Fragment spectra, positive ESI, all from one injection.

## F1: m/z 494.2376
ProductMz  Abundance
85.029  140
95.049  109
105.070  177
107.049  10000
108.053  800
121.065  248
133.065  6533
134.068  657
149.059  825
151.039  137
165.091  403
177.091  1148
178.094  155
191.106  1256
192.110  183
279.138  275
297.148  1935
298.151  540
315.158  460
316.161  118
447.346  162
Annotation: [M+NH4]+, C25H32O9, O=C(CCc1ccc(O)cc1)CC(CCc1ccc(O)cc1)OC1OC(CO)C(O)C(O)C1O, 1,7-bis(4-hydroxyphenyl)-5-[(2R,3R,4S,5S,6R)-3,4,5-trihydroxy-6-(hydroxymethyl)oxan-2-yl]oxyheptan-3-one [level 2] A positional isomer or stereoisomer could give the same spectrum. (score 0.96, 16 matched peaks). Retention time: 2.9 min.
Peak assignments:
85.029 = C4H5O2+
105.070 = C8H9+
107.049 = C7H7O+
121.065 = C8H9O+
133.065 = C9H9O+
149.059 = C9H9O2+
165.091 = C10H13O2+
177.091 = C11H13O2+
191.106 = C12H15O2+
297.148 = C19H21O3+
315.158 = C19H23O4+

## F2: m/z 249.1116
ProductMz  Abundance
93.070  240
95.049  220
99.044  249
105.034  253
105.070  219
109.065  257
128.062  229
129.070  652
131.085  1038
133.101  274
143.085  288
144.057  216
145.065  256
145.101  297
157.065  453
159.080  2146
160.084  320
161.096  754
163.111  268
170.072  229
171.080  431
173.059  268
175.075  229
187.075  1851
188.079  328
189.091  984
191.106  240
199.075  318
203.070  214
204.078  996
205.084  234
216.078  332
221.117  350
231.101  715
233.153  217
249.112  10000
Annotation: Ion formula C14H17O4+; adduct and structure open. Retention time: 2.9 min.
Peak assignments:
93.070 = C7H9+
95.049 = C6H7O+
99.044 = C5H7O2+
105.034 = C7H5O+
105.070 = C8H9+
109.065 = C7H9O+
128.062 = C10H8+•
129.070 = C10H9+
131.085 = C10H11+
143.085 = C11H11+
144.057 = C10H8O+•
145.065 = C10H9O+
145.101 = C11H13+
157.065 = C11H9O+ loss of C3H8O3
159.080 = C11H11O+ loss of C3H6O3
161.096 = C11H13O+ loss of C3H4O3
163.111 = C11H15O+ loss of C3H2O3
170.072 = C12H10O+•
171.080 = C12H11O+ loss of C2H6O3
173.059 = C11H9O2+ loss of C3H8O2
175.075 = C11H11O2+ loss of C3H6O2
187.075 = C12H11O2+ loss of C2H6O2
189.091 = C12H13O2+ loss of C2H4O2
191.106 = C12H15O2+ loss of C2H2O2
199.075 = C13H11O2+ loss of CH6O2
203.070 = C12H11O3+ loss of C2H6O
204.078 = C12H12O3+•
216.078 = C13H12O3+•
221.117 = C13H17O3+ loss of CO
231.101 = C14H15O3+ loss of H2O
249.112 = C14H17O4+ (precursor)

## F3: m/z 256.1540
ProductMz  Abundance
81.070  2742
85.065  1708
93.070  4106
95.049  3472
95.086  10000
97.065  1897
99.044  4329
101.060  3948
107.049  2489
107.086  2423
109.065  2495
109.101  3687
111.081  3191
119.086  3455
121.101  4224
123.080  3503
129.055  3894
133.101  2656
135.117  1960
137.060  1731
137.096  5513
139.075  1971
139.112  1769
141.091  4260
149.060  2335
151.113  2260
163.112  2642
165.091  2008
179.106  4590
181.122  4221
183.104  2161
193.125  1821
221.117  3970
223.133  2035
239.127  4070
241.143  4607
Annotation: Ion formula C13H22NO4+; adduct and structure open. Retention time: 3.0 min.
Peak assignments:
81.070 = C6H9+
85.065 = C5H9O+
93.070 = C7H9+
95.049 = C6H7O+
95.086 = C7H11+
97.065 = C6H9O+
99.044 = C5H7O2+
101.060 = C5H9O2+
107.049 = C7H7O+
107.086 = C8H11+
109.065 = C7H9O+
109.101 = C8H13+
111.081 = C7H11O+
119.086 = C9H11+
129.055 = C6H9O3+
135.117 = C10H15+
137.060 = C8H9O2+
137.096 = C9H13O+
139.075 = C8H11O2+
139.112 = C9H15O+
141.091 = C8H13O2+
163.112 = C11H15O+ loss of C2H7NO3
165.091 = C10H13O2+ loss of C3H9NO2
179.106 = C11H15O2+ loss of C2H7NO2
181.122 = C11H17O2+ loss of C2H5NO2
183.104 = C13H13N+•
221.117 = C13H17O3+ loss of H2O + NH3
239.127 = C13H19O4+ loss of NH3

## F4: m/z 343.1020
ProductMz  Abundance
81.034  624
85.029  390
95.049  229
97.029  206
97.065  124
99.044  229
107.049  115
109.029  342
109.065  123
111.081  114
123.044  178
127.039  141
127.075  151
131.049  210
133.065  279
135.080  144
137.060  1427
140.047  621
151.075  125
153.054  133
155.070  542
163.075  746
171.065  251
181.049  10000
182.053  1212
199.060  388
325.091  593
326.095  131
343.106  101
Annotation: Ion formula C15H19O9+; adduct and structure open. Retention time: 3.0 min.
Peak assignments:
81.034 = C5H5O+
137.060 = C8H9O2+
155.070 = C8H11O3+
163.075 = C10H11O2+
181.049 = C9H9O4+
325.091 = C15H17O8+ loss of H2O
343.106 = C15H19O9+ (precursor)

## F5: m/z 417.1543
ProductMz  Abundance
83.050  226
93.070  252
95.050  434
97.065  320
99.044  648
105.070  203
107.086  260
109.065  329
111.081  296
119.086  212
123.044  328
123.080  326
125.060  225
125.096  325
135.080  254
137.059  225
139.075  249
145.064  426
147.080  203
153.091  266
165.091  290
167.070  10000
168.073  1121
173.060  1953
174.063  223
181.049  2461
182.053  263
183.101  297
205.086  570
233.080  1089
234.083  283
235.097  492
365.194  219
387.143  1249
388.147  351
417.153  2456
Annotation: Ion formula C22H25O8+; adduct and structure open. Retention time: 3.0 min.
Peak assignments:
95.050 = C6H7O+
99.044 = C5H7O2+
145.064 = C10H9O+
167.070 = C9H11O3+
173.060 = C11H9O2+
181.049 = C9H9O4+
205.086 = C12H13O3+
233.080 = C13H13O4+
235.097 = C13H15O4+
387.143 = C21H23O7+ loss of CH2O
417.153 = C22H25O8+ (precursor)

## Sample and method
Listed for the study as a whole: Homo sapiens, environmental samples
Acquired on: Orbitrap (Q-Exactive)
Study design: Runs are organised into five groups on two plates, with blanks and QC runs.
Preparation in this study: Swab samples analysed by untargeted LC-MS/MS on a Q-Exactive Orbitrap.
Material: swab
